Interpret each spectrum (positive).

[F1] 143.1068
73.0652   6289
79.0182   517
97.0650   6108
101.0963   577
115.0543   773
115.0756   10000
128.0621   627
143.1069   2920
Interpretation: Fragment formulas: 115.0756 C6H11O2+, 73.0652 C4H9O+. The ion is C8H15O2+. Retention 9.6 min.
Chance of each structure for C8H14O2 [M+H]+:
- ethyl 3-hexenoate, CCC=CCC(=O)OCC, p=0.27
- not listed, p=0.73

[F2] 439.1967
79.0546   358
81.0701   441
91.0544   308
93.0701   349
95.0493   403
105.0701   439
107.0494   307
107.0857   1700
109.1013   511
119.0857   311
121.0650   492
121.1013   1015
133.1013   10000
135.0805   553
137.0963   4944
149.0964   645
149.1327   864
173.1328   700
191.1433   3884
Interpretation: Main product ions: 191.1433 C13H19O+, 137.0963 C9H13O+, 133.1013 C10H13+, 107.0857 C8H11+. The ion is C22H31O9+. Retention 9.6 min.

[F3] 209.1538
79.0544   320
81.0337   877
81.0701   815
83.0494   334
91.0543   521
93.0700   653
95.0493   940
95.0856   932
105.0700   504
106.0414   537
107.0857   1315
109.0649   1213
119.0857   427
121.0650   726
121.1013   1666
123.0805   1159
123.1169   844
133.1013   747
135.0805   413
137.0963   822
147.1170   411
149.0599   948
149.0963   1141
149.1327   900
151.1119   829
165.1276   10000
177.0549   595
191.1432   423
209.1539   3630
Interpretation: Assigned ions: 165.1276 C11H17O+, 121.1013 C9H13+, 109.0649 C7H9O+, 107.0857 C8H11+. The ion is C13H21O2+. Retention 9.5 min.

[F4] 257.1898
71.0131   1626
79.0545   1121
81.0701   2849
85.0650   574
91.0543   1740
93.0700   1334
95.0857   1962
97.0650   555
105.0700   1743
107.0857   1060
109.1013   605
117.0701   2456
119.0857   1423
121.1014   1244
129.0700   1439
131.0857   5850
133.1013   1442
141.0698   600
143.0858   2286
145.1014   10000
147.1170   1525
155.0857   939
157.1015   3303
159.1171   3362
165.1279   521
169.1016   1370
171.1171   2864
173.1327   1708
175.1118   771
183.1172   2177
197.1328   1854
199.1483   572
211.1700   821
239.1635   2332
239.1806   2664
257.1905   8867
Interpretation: The ion is C18H25O+. Retention 9.7 min.

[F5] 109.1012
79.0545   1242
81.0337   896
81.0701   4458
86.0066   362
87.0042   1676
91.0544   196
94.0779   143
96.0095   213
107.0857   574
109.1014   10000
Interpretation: The ion is C8H13+. Retention 9.6 min.

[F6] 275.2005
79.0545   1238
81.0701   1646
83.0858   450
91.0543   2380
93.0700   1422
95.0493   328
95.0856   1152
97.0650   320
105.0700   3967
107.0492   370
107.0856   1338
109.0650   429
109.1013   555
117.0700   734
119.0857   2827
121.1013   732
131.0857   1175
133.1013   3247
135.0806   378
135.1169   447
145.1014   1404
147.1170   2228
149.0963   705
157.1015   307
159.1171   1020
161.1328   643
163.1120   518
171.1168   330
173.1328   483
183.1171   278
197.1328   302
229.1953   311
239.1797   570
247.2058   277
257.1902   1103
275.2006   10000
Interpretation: Assigned ions: 133.1013 C10H13+, 119.0857 C9H11+, 105.0700 C8H9+, 91.0543 C7H7+. The ion is C18H27O2+. Likely class: Fatty Acyls. Retention 9.6 min.

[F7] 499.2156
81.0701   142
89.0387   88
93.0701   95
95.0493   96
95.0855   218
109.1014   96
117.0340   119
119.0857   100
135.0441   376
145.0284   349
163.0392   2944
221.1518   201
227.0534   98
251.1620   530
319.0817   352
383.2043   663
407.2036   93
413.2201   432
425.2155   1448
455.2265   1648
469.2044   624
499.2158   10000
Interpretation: Ion C22H36NaO11+, likely [M+Na]+ of C22H36O11; structure open. Retention 9.5 min.

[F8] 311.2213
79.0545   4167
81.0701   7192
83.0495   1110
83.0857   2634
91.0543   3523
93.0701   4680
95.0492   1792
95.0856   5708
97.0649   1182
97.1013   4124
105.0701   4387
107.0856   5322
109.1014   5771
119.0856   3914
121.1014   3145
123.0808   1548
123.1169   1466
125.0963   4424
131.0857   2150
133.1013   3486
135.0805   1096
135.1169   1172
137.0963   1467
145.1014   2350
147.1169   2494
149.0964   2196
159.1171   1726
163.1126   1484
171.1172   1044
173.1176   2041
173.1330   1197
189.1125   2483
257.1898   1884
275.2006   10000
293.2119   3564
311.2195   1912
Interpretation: Fragment formulas: 275.2006 C18H27O2+, 81.0701 C6H9+. The ion is C18H31O4+. Retention 9.7 min.

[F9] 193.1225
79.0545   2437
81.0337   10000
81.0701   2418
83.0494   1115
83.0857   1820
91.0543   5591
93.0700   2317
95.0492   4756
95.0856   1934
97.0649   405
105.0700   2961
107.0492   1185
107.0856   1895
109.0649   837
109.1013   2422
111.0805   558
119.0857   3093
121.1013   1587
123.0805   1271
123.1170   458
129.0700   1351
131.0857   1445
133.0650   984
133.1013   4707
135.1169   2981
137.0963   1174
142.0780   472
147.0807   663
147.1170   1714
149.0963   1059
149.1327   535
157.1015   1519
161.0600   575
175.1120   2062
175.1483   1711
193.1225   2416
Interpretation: Peaks explained: 133.1013 C10H13+, 95.0492 C6H7O+, 91.0543 C7H7+, 81.0337 C5H5O+. The ion is C12H17O2+. Retention 9.7 min.

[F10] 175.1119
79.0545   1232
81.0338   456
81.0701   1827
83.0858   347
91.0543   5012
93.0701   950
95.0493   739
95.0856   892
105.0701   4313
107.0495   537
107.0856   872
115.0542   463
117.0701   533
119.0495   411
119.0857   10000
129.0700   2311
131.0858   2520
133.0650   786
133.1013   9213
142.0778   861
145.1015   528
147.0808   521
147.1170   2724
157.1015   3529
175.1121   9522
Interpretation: Fragments: 133.1013 C10H13+, 119.0857 C9H11+, 105.0701 C8H9+, 91.0543 C7H7+. The ion is C12H15O+. May be an in-source fragment. Retention 9.7 min.

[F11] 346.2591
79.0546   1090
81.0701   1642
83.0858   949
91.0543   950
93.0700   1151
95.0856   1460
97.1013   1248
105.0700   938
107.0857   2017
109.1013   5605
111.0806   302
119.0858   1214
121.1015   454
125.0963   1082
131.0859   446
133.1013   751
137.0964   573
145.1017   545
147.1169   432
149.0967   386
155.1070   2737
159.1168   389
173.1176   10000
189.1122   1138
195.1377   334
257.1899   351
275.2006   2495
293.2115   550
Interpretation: Ion C18H36NO5+, likely [M+NH4]+ of C18H32O5; structure open. Retention 9.7 min.

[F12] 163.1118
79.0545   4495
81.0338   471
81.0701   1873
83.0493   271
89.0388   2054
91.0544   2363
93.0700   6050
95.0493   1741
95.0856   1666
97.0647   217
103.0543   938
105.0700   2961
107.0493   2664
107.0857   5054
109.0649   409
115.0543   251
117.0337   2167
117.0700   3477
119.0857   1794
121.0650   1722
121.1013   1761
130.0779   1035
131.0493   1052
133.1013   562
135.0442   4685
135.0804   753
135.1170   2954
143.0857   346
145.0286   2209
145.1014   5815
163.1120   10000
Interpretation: The ion is C11H15O+. Retention 9.7 min.

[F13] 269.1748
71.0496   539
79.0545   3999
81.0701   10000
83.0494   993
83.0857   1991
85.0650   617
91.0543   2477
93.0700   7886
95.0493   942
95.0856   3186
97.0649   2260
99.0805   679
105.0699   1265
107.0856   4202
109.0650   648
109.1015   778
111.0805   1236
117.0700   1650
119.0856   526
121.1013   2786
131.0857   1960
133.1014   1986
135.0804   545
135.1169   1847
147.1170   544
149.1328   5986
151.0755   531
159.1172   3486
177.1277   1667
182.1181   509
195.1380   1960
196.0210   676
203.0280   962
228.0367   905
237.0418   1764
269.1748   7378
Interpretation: The ion is C15H25O4+. Retention 9.5 min.

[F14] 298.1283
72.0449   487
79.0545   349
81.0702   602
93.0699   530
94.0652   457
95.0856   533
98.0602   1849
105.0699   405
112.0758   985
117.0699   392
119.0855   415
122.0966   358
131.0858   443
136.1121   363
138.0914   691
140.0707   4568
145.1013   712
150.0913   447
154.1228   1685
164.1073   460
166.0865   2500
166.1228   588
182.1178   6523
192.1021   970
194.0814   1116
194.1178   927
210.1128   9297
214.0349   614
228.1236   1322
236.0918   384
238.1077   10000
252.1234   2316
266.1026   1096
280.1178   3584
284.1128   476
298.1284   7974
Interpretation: Fragment formulas: 238.1077 C12H16NO4+, 210.1128 C11H16NO3+. The ion is C14H20NO6+. Retention 9.6 min.

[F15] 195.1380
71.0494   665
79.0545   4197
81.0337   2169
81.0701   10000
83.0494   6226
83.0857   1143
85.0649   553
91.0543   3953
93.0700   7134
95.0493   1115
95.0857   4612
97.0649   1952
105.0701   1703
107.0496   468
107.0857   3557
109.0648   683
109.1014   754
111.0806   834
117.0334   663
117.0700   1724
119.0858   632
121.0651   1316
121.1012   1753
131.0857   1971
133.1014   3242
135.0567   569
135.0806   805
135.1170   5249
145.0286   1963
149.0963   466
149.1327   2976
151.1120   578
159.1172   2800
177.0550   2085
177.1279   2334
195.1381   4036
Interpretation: Main product ions: 93.0700 C7H9+, 83.0494 C5H7O+, 81.0701 C6H9+. The ion is C12H19O2+. Retention 9.7 min.

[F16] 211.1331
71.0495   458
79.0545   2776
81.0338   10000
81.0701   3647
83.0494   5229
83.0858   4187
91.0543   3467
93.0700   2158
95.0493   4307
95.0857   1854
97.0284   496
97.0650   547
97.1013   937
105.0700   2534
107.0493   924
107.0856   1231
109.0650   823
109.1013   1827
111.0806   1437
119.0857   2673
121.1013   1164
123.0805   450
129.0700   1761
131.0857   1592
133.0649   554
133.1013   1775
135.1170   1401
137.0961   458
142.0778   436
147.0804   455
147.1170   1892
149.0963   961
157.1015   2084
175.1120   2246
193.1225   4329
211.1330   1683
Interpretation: Fragments: 83.0494 C5H7O+, 81.0338 C5H5O+. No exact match. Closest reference: Brassylic acid, O=C(O)CCCCCCCCCCCC(=O)O ([M+H-H2O]+ 227.1642), shifted by -16.0313 (-CH4). Ion formula C12H19O3+. The formula is firmer than the structure. Retention 9.7 min.

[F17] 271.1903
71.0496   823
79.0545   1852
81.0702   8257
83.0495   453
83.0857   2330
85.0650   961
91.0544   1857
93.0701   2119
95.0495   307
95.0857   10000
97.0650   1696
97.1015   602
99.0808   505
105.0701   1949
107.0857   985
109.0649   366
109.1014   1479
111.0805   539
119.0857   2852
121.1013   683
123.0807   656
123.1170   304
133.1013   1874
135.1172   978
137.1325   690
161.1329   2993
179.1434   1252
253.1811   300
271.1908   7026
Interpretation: Fragments: 161.1329 C12H17+, 119.0857 C9H11+, 95.0857 C7H11+, 93.0701 C7H9+, 83.0857 C6H11+, 81.0702 C6H9+. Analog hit: MG 18:2 | [M+H]+ | delta -84.0939 | -C6H12. That gives C15H26O4 ([M+H]+). The scaffold is a hypothesis. Retention 9.6 min.

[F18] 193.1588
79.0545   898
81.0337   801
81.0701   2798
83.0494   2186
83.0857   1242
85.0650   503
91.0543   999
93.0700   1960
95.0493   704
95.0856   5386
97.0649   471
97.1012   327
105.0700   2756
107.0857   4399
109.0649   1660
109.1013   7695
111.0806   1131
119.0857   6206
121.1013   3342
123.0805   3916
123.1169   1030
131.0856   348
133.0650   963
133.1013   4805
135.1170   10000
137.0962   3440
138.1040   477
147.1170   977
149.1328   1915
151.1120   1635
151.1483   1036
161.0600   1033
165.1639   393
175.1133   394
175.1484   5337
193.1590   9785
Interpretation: Fragment formulas: 175.1484 C13H19+, 135.1170 C10H15+, 133.1013 C10H13+, 119.0857 C9H11+, 109.1013 C8H13+, 95.0856 C7H11+. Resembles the [M+H]+ spectrum of b-Caryophyllene oxide (C=C1CCC2OC2(C)CCC2C1CC2(C)C, m/z 221.1900); the precursor differs by -C2H4. Formula C13H20O, [M+H]+. The scaffold is a hypothesis. Retention 9.6 min.

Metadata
Organism listed for the study: Solanum lycopersicum
Mass spectrometer: Q Exactive
Run details: method: Scherzo column, positive ESI, Q Exactive; extract: methanol-water (1:1); material: soil
Project: Tomato Endophyte Positive Mode
Tags: Tomato, Endophyte
